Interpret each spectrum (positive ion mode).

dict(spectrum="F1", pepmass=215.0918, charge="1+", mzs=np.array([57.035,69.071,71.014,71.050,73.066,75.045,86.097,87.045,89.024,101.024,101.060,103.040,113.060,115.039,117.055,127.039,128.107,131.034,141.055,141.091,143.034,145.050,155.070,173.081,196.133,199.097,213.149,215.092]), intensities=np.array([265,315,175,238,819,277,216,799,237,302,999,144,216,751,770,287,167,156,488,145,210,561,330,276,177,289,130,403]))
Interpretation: Precursor ion composition C10H15O5+; no structure assigned. Elutes at 3.5 min.
Assigned peaks: 57.035 C3H5O+; 69.071 C5H9+; 71.014 C3H3O2+; 71.050 C4H7O+; 73.066 C4H9O+; 75.045 C3H7O2+; 87.045 C4H7O2+; 89.024 C3H5O3+; 101.024 C4H5O3+; 101.060 C5H9O2+; 103.040 C4H7O3+; 113.060 C6H9O2+; 115.039 C5H7O3+; 117.055 C5H9O3+; 127.039 C6H7O3+; 131.034 C5H7O4+; 141.055 C7H9O3+; 141.091 C8H13O2+; 143.034 C6H7O4+; 145.050 C6H9O4+; 155.070 C8H11O3+; 173.081 C8H13O4+; 215.092 C10H15O5+ precursor

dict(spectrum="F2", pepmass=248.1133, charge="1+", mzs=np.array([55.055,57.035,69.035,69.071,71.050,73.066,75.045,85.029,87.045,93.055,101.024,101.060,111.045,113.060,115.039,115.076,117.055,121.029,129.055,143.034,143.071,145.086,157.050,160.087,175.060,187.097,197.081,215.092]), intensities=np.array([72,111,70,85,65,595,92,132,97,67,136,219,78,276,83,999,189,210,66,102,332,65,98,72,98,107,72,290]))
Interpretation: Level 4: C10H17NO6 | [M+H]+. Elutes at 3.5 min.
Assigned peaks: 55.055 C4H7+; 57.035 C3H5O+; 69.035 C4H5O+; 69.071 C5H9+; 71.050 C4H7O+; 73.066 C4H9O+; 75.045 C3H7O2+; 85.029 C4H5O2+; 87.045 C4H7O2+; 93.055 C3H9O3+; 101.024 C4H5O3+; 101.060 C5H9O2+; 111.045 C6H7O2+; 113.060 C6H9O2+; 115.039 C5H7O3+; 115.076 C6H11O2+; 117.055 C5H9O3+; 121.029 C7H5O2+; 129.055 C6H9O3+; 143.034 C6H7O4+; 145.086 C7H13O3+; 157.050 C7H9O4+; 175.060 C7H11O5+; 187.097 C9H15O4+

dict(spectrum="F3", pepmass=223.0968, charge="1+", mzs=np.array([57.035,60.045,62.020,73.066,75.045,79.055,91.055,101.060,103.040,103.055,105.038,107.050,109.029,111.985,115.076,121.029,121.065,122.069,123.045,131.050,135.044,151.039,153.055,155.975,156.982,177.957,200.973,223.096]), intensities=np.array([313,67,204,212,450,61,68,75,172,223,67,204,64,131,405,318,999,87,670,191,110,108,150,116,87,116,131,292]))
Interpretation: The ion is C12H15O4+. Estimated probability 0.94. Elutes at 3.5 min.
Assigned peaks: 57.035 C3H5O+; 73.066 C4H9O+; 75.045 C3H7O2+; 79.055 C6H7+; 91.055 C7H7+; 101.060 C5H9O2+; 103.040 C4H7O3+; 103.055 C8H7+; 107.050 C7H7O+; 109.029 C6H5O2+; 115.076 C6H11O2+; 121.029 C7H5O2+; 121.065 C8H9O+; 123.045 C7H7O2+; 131.050 C9H7O+; 135.044 C8H7O2+; 151.039 C8H7O3+; 153.055 C8H9O3+; 223.096 C12H15O4+ precursor

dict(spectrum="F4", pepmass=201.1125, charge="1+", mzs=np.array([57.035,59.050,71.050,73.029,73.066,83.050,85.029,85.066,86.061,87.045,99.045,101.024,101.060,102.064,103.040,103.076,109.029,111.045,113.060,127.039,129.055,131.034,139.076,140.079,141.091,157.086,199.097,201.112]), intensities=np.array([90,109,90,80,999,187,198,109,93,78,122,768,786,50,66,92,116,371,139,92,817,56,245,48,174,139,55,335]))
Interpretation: The ion is C10H17O4+. Estimated probability 0.97. Elutes at 3.5 min.
Assigned peaks: 57.035 C3H5O+; 59.050 C3H7O+; 71.050 C4H7O+; 73.029 C3H5O2+; 73.066 C4H9O+; 83.050 C5H7O+; 85.029 C4H5O2+; 85.066 C5H9O+; 87.045 C4H7O2+; 99.045 C5H7O2+; 101.024 C4H5O3+; 101.060 C5H9O2+; 103.040 C4H7O3+; 103.076 C5H11O2+; 109.029 C6H5O2+; 111.045 C6H7O2+; 113.060 C6H9O2+; 127.039 C6H7O3+; 129.055 C6H9O3+; 131.034 C5H7O4+; 139.076 C8H11O2+; 141.091 C8H13O2+; 157.086 C8H13O3+; 201.112 C10H17O4+ precursor

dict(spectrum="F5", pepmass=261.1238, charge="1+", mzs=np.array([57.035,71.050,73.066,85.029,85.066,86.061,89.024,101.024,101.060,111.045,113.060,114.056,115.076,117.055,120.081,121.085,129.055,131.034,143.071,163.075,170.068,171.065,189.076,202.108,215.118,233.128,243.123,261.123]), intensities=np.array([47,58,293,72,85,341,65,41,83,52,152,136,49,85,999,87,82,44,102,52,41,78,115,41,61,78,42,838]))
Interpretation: C14H17N2O3+; most likely C14H16N2O3 as [M+H]+. No structure assigned. Likely class: Carboxylic acids and derivatives. Estimated probability 0.96. Elutes at 3.6 min.
Ranked candidates for C14H16N2O3 [M+H]+: cyclo(Phe-4-Hyp), O=C1C(Cc2ccccc2)N=C(O)C2CC(O)CN12, p=0.21; cyclo(-L-Phe-D-6-Hyp), O=C1C(Cc2ccccc2)N=C(O)C2(O)CCCN12, p=0.16; something else, p=0.63
Assigned peaks: 57.035 C3H5O+; 71.050 C4H7O+; 73.066 C4H9O+; 85.029 C4H5O2+; 85.066 C5H9O+; 86.061 C4H8NO+; 89.024 C3H5O3+; 101.024 C4H5O3+; 101.060 C5H9O2+; 111.045 C6H7O2+; 113.060 C6H9O2+; 114.056 C5H8NO2+; 115.076 C6H11O2+; 117.055 C5H9O3+; 120.081 C8H10N+; 129.055 C6H9O3+; 163.075 C10H11O2+; 215.118 C13H15N2O+; 233.128 C13H17N2O2+; 261.123 C14H17N2O3+ precursor

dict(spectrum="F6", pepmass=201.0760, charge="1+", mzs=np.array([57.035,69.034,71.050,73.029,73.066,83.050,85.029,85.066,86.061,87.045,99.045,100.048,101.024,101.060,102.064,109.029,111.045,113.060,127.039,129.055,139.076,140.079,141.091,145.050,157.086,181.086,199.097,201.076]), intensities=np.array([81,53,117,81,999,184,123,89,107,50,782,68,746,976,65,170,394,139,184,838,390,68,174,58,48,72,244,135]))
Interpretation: Tentative composition C9H13O5+. Estimated probability 0.82. Elutes at 3.6 min.
Assigned peaks: 57.035 C3H5O+; 69.034 C4H5O+; 71.050 C4H7O+; 73.029 C3H5O2+; 73.066 C4H9O+; 83.050 C5H7O+; 85.029 C4H5O2+; 85.066 C5H9O+; 87.045 C4H7O2+; 99.045 C5H7O2+; 101.024 C4H5O3+; 101.060 C5H9O2+; 109.029 C6H5O2+; 111.045 C6H7O2+; 113.060 C6H9O2+; 127.039 C6H7O3+; 129.055 C6H9O3+; 139.076 C8H11O2+; 145.050 C6H9O4+; 157.086 C8H13O3+; 201.076 C9H13O5+ precursor

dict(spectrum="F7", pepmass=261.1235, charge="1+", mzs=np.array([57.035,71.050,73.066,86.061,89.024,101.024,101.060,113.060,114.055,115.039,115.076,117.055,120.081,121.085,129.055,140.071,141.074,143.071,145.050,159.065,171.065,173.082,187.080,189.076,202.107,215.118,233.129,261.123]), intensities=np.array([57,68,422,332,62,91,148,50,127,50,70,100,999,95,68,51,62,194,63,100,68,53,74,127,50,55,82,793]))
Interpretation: The ion is C14H17N2O3+. Likely class: Carboxylic acids and derivatives. Estimated probability 1.00. Elutes at 3.8 min.
Assigned peaks: 57.035 C3H5O+; 71.050 C4H7O+; 73.066 C4H9O+; 86.061 C4H8NO+; 89.024 C3H5O3+; 101.024 C4H5O3+; 101.060 C5H9O2+; 113.060 C6H9O2+; 114.055 C5H8NO2+; 115.039 C5H7O3+; 115.076 C6H11O2+; 117.055 C5H9O3+; 120.081 C8H10N+; 129.055 C6H9O3+; 140.071 C7H10NO2+; 215.118 C13H15N2O+; 233.129 C13H17N2O2+; 261.123 C14H17N2O3+ precursor

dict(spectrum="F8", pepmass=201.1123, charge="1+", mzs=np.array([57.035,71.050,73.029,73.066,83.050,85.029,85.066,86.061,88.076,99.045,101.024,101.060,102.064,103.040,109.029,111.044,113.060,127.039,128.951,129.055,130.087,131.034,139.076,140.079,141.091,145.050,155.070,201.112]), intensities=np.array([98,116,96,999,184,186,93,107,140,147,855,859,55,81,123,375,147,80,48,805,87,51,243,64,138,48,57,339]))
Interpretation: The ion is C10H17O4+. Estimated probability 0.97. Elutes at 3.8 min.
Assigned peaks: 57.035 C3H5O+; 71.050 C4H7O+; 73.029 C3H5O2+; 73.066 C4H9O+; 83.050 C5H7O+; 85.029 C4H5O2+; 85.066 C5H9O+; 99.045 C5H7O2+; 101.024 C4H5O3+; 101.060 C5H9O2+; 103.040 C4H7O3+; 109.029 C6H5O2+; 111.044 C6H7O2+; 113.060 C6H9O2+; 127.039 C6H7O3+; 129.055 C6H9O3+; 131.034 C5H7O4+; 139.076 C8H11O2+; 141.091 C8H13O2+; 145.050 C6H9O4+; 155.070 C8H11O3+; 201.112 C10H17O4+ precursor

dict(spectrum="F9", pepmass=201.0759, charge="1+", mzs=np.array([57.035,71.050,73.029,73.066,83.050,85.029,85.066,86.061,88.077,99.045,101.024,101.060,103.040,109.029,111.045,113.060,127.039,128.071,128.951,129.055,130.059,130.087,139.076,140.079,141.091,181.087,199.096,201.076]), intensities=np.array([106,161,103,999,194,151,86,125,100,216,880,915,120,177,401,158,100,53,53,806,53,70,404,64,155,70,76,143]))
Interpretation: Tentative composition C9H13O5+. Estimated probability 0.82. Elutes at 3.8 min.
Assigned peaks: 57.035 C3H5O+; 71.050 C4H7O+; 73.029 C3H5O2+; 73.066 C4H9O+; 83.050 C5H7O+; 85.029 C4H5O2+; 85.066 C5H9O+; 99.045 C5H7O2+; 101.024 C4H5O3+; 101.060 C5H9O2+; 103.040 C4H7O3+; 109.029 C6H5O2+; 111.045 C6H7O2+; 113.060 C6H9O2+; 127.039 C6H7O3+; 129.055 C6H9O3+; 139.076 C8H11O2+; 201.076 C9H13O5+ precursor

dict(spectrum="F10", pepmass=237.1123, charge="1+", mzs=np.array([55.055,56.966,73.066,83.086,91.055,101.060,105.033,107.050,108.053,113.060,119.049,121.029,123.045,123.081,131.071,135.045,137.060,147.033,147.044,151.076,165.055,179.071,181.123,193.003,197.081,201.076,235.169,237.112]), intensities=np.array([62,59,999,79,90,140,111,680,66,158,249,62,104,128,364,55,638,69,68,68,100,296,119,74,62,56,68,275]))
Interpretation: C13H17O4+; most likely C13H16O4 as [M+H]+. No structure assigned. Estimated probability 0.94. Elutes at 3.8 min.
Assigned peaks: 55.055 C4H7+; 73.066 C4H9O+; 83.086 C6H11+; 91.055 C7H7+; 101.060 C5H9O2+; 105.033 C7H5O+; 107.050 C7H7O+; 113.060 C6H9O2+; 119.049 C8H7O+; 121.029 C7H5O2+; 123.045 C7H7O2+; 123.081 C8H11O+; 131.071 C6H11O3+; 135.045 C8H7O2+; 137.060 C8H9O2+; 147.044 C9H7O2+; 151.076 C9H11O2+; 165.055 C9H9O3+; 179.071 C10H11O3+; 181.123 C11H17O2+; 197.081 C10H13O4+; 237.112 C13H17O4+ precursor

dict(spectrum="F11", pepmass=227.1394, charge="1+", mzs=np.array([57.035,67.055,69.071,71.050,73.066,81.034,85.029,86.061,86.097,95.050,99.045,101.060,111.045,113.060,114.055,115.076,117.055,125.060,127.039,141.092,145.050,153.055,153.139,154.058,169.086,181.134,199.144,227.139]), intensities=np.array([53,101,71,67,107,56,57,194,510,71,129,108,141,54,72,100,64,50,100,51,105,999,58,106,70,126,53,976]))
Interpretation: C11H19N2O3+; most likely C11H18N2O3 as [M+H]+. No structure assigned. Likely class: Carboxylic acids and derivatives. Estimated probability 0.95. Elutes at 3.8 min.
Ranked candidates for C11H18N2O3 [M+H]+: CCC(C)C1NC(=O)C2C(O)CCN2C1=O, p=0.06; CCC(C)C1NC(=O)C2CC(O)CN2C1=O, p=0.05; CCC(C)C1NC(=O)C2CCC(O)N2C1=O, p=0.03; something else, p=0.86
Assigned peaks: 57.035 C3H5O+; 67.055 C5H7+; 69.071 C5H9+; 71.050 C4H7O+; 73.066 C4H9O+; 81.034 C5H5O+; 85.029 C4H5O2+; 86.061 C4H8NO+; 86.097 C5H12N+; 95.050 C6H7O+; 99.045 C5H7O2+; 101.060 C5H9O2+; 111.045 C6H7O2+; 113.060 C6H9O2+; 114.055 C5H8NO2+; 115.076 C6H11O2+; 117.055 C5H9O3+; 125.060 C7H9O2+; 127.039 C6H7O3+; 141.092 C8H13O2+; 153.055 C8H9O3+; 153.139 C9H17N2+; 169.086 C9H13O3+; 181.134 C10H17N2O+; 199.144 C10H19N2O2+; 227.139 C11H19N2O3+ precursor

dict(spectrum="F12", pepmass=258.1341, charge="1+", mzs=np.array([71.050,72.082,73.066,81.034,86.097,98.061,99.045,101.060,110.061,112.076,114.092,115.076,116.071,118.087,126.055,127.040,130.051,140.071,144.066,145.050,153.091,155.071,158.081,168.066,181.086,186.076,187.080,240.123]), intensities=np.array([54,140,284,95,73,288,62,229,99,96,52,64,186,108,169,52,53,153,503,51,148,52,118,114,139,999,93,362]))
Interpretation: Tentative composition C12H20NO5+. Estimated probability 0.72. Elutes at 3.9 min.
Assigned peaks: 71.050 C4H7O+; 72.082 C4H10N+; 73.066 C4H9O+; 81.034 C5H5O+; 86.097 C5H12N+; 98.061 C5H8NO+; 99.045 C5H7O2+; 101.060 C5H9O2+; 110.061 C6H8NO+; 112.076 C6H10NO+; 114.092 C6H12NO+; 115.076 C6H11O2+; 116.071 C5H10NO2+; 118.087 C5H12NO2+; 126.055 C6H8NO2+; 127.040 C6H7O3+; 130.051 C5H8NO3+; 140.071 C7H10NO2+; 144.066 C6H10NO3+; 145.050 C6H9O4+; 153.091 C9H13O2+; 155.071 C8H11O3+; 158.081 C7H12NO3+; 168.066 C8H10NO3+; 181.086 C10H13O3+; 186.076 C8H12NO4+; 240.123 C12H18NO4+

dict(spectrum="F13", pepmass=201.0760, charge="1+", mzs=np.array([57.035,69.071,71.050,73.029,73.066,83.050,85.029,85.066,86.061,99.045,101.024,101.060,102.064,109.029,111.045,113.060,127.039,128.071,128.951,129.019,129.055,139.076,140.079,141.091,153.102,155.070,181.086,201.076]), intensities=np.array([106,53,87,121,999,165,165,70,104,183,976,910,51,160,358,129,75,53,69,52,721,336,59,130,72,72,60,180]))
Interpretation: Tentative composition C9H13O5+. Estimated probability 0.82. Elutes at 4.0 min.
Assigned peaks: 57.035 C3H5O+; 69.071 C5H9+; 71.050 C4H7O+; 73.029 C3H5O2+; 73.066 C4H9O+; 83.050 C5H7O+; 85.029 C4H5O2+; 85.066 C5H9O+; 99.045 C5H7O2+; 101.024 C4H5O3+; 101.060 C5H9O2+; 109.029 C6H5O2+; 111.045 C6H7O2+; 113.060 C6H9O2+; 127.039 C6H7O3+; 129.019 C5H5O4+; 129.055 C6H9O3+; 139.076 C8H11O2+; 155.070 C8H11O3+; 201.076 C9H13O5+ precursor

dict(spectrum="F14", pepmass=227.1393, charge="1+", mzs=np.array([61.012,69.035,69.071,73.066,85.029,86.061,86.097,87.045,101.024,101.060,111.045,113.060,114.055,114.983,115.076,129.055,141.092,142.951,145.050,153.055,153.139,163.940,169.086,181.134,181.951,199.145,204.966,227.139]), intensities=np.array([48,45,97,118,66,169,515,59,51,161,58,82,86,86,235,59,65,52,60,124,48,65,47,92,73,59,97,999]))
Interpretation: C11H19N2O3+; most likely C11H18N2O3 as [M+H]+. No structure assigned. Likely class: Carboxylic acids and derivatives. Estimated probability 0.96. Elutes at 4.0 min.
Ranked candidates for C11H18N2O3 [M+H]+: CCC(C)C1NC(=O)C2C(O)CCN2C1=O, p=0.06; CCC(C)C1NC(=O)C2CC(O)CN2C1=O, p=0.05; CCC(C)C1NC(=O)C2CCC(O)N2C1=O, p=0.03; something else, p=0.86
Assigned peaks: 69.035 C4H5O+; 69.071 C5H9+; 73.066 C4H9O+; 85.029 C4H5O2+; 86.061 C4H8NO+; 86.097 C5H12N+; 87.045 C4H7O2+; 101.024 C4H5O3+; 101.060 C5H9O2+; 111.045 C6H7O2+; 113.060 C6H9O2+; 114.055 C5H8NO2+; 115.076 C6H11O2+; 129.055 C6H9O3+; 141.092 C8H13O2+; 153.055 C8H9O3+; 153.139 C9H17N2+; 169.086 C9H13O3+; 181.134 C10H17N2O+; 199.145 C10H19N2O2+; 227.139 C11H19N2O3+ precursor

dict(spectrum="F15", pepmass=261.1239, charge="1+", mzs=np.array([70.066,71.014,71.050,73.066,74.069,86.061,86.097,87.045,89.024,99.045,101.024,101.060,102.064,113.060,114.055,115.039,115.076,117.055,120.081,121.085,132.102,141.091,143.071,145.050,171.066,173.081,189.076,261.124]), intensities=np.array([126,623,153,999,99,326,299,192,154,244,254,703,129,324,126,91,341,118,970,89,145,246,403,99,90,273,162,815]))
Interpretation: C14H17N2O3+; most likely C14H16N2O3 as [M+H]+. No structure assigned. Likely class: Carboxylic acids and derivatives. Estimated probability 0.95. Elutes at 4.0 min.
Ranked candidates for C14H16N2O3 [M+H]+: cyclo(Phe-4-Hyp), O=C1C(Cc2ccccc2)N=C(O)C2CC(O)CN12, p=0.13; cyclo(-L-Phe-D-6-Hyp), O=C1C(Cc2ccccc2)N=C(O)C2(O)CCCN12, p=0.13; something else, p=0.74
Assigned peaks: 70.066 C4H8N+; 71.014 C3H3O2+; 71.050 C4H7O+; 73.066 C4H9O+; 86.061 C4H8NO+; 86.097 C5H12N+; 87.045 C4H7O2+; 89.024 C3H5O3+; 99.045 C5H7O2+; 101.024 C4H5O3+; 101.060 C5H9O2+; 113.060 C6H9O2+; 114.055 C5H8NO2+; 115.039 C5H7O3+; 115.076 C6H11O2+; 117.055 C5H9O3+; 120.081 C8H10N+; 141.091 C8H13O2+; 261.124 C14H17N2O3+ precursor

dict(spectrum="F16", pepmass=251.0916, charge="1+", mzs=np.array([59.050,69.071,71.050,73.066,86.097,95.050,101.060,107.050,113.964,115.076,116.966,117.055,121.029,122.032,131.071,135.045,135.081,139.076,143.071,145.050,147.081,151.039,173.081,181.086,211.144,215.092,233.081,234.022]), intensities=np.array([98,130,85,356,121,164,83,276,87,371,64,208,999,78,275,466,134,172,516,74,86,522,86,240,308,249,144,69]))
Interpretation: C13H15O5+ fits the precursor and fragments; [M+H]+ of C13H14O5. Structure not assigned. Elutes at 4.1 min.
Assigned peaks: 59.050 C3H7O+; 69.071 C5H9+; 71.050 C4H7O+; 73.066 C4H9O+; 95.050 C6H7O+; 101.060 C5H9O2+; 107.050 C7H7O+; 115.076 C6H11O2+; 117.055 C5H9O3+; 121.029 C7H5O2+; 131.071 C6H11O3+; 135.045 C8H7O2+; 135.081 C9H11O+; 139.076 C8H11O2+; 145.050 C6H9O4+; 147.081 C10H11O+; 151.039 C8H7O3+; 181.086 C10H13O3+; 233.081 C13H13O4+

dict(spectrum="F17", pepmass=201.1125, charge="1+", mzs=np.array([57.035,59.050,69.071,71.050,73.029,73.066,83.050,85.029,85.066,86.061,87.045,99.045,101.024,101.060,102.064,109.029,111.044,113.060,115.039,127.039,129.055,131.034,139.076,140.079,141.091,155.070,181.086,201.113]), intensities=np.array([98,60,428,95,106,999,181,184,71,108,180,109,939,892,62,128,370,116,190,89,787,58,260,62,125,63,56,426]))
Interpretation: The ion is C10H17O4+. Estimated probability 0.97. Elutes at 4.1 min.
Assigned peaks: 57.035 C3H5O+; 59.050 C3H7O+; 69.071 C5H9+; 71.050 C4H7O+; 73.029 C3H5O2+; 73.066 C4H9O+; 83.050 C5H7O+; 85.029 C4H5O2+; 85.066 C5H9O+; 87.045 C4H7O2+; 99.045 C5H7O2+; 101.024 C4H5O3+; 101.060 C5H9O2+; 109.029 C6H5O2+; 111.044 C6H7O2+; 113.060 C6H9O2+; 115.039 C5H7O3+; 127.039 C6H7O3+; 129.055 C6H9O3+; 131.034 C5H7O4+; 139.076 C8H11O2+; 141.091 C8H13O2+; 155.070 C8H11O3+; 201.113 C10H17O4+ precursor

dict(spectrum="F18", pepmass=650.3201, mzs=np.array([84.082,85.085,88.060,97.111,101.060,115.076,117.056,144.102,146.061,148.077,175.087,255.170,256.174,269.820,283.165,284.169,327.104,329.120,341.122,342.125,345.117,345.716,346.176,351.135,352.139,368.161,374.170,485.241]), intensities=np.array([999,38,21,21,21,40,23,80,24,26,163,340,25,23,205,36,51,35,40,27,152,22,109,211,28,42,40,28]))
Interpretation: Unknown. Elutes at 4.1 min.

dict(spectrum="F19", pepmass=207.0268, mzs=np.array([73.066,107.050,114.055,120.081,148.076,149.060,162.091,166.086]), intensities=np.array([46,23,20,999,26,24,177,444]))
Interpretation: No annotation. Elutes at 4.2 min.

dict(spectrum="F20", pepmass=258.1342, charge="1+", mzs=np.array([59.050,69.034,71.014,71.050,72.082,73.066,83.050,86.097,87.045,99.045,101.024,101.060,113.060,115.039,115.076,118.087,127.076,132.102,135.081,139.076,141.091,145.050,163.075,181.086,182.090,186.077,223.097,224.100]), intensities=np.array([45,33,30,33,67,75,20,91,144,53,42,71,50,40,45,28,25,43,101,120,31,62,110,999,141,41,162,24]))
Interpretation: C12H20NO5+; most likely C12H16O5 as [M+NH4]+. No structure assigned. Estimated probability 0.95. Elutes at 4.3 min.
Assigned peaks: 59.050 C3H7O+; 73.066 C4H9O+; 87.045 C4H7O2+; 99.045 C5H7O2+; 101.024 C4H5O3+; 101.060 C5H9O2+; 113.060 C6H9O2+; 115.076 C6H11O2+; 135.081 C9H11O+; 139.076 C8H11O2+; 145.050 C6H9O4+; 163.075 C10H11O2+; 181.086 C10H13O3+; 186.077 C8H12NO4+; 223.097 C12H15O4+

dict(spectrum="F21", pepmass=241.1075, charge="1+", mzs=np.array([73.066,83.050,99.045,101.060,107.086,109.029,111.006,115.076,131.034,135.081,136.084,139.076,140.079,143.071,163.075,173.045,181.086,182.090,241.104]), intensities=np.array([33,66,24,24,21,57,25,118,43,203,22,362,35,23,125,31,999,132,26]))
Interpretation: Tentative composition C12H17O5+. Estimated probability 0.61. Elutes at 4.3 min.
Assigned peaks: 83.050 C5H7O+; 109.029 C6H5O2+; 115.076 C6H11O2+; 131.034 C5H7O4+; 135.081 C9H11O+; 139.076 C8H11O2+; 163.075 C10H11O2+; 181.086 C10H13O3+

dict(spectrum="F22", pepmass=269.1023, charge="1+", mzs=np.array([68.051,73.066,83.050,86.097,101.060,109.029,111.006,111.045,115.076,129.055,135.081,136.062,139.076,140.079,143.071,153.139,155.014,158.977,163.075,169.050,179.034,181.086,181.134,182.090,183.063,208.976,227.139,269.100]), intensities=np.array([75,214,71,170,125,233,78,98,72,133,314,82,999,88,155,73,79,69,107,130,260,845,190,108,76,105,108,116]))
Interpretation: Formula only (level 4): ion C13H17O6+; adduct uncertain. Elutes at 4.3 min.
Assigned peaks: 73.066 C4H9O+; 83.050 C5H7O+; 101.060 C5H9O2+; 109.029 C6H5O2+; 111.045 C6H7O2+; 115.076 C6H11O2+; 129.055 C6H9O3+; 135.081 C9H11O+; 139.076 C8H11O2+; 163.075 C10H11O2+; 169.050 C8H9O4+; 179.034 C9H7O4+; 181.086 C10H13O3+; 269.100 C13H17O6+ precursor

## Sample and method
Organism or sample type: Fusarium fujikuroi
Instrument: Q Exactive
Study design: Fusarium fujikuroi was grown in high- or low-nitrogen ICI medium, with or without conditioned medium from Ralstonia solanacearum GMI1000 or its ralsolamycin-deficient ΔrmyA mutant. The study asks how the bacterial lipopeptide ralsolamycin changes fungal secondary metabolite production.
This injection: treatment: conditioned medium of R. solanacearum ΔrmyA mutant (no ralsolamycin); medium: high-nitrogen ICI medium (60 mM NH4NO3); material: culture extract
Data set: Fusarium
MassIVE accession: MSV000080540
